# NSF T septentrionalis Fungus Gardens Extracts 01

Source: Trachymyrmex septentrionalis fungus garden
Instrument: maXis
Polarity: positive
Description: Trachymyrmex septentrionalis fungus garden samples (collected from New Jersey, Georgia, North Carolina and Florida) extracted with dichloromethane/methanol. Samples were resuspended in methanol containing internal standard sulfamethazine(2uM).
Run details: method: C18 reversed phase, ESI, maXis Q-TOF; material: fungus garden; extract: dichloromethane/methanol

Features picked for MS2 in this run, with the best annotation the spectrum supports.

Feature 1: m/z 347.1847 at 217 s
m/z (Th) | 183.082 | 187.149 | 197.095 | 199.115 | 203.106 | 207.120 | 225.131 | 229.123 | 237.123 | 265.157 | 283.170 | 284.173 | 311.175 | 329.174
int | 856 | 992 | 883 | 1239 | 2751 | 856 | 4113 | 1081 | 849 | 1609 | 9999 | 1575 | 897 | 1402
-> Ion formula C20H27O5+; adduct and structure open. Estimated probability 1.00.
Annotated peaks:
- 329.174: C20H25O4+ loss of H2O
- 283.170: C19H23O2+ loss of CH2O2 + H2O
- 265.157: C19H21O+ loss of CH6O4
- 203.106: C13H15O2+

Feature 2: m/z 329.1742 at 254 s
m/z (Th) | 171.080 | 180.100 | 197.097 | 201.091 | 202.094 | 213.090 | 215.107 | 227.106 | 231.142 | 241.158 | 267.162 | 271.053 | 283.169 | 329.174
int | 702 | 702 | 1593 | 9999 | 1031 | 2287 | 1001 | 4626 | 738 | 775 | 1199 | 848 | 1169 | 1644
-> Ion formula C20H25O4+; adduct and structure open. Likely class: Prenol lipids. Estimated probability 0.99.
Annotated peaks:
- 329.174: C20H25O4+ (precursor)
- 283.169: C19H23O2+ loss of CH2O2
- 241.158: C17H21O+ loss of C3H4O3
- 227.106: C15H15O2+
- 215.107: C14H15O2+
- 213.090: C14H13O2+
- 201.091: C13H13O2+
- 197.097: C14H13O+
- 171.080: C12H11O+

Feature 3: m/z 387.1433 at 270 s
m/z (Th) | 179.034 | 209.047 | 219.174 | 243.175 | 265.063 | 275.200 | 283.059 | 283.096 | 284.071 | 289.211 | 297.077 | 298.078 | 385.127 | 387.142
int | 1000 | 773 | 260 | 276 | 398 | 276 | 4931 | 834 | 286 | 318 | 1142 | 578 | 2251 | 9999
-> Ion formula C21H23O7+; adduct and structure open. Estimated probability 0.95.
Annotated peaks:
- 387.142: C21H23O7+ (precursor)
- 297.077: C17H13O5+ loss of C4H10O2
- 283.096: C17H15O4+
- 283.059: C16H11O5+
- 179.034: C9H7O4+
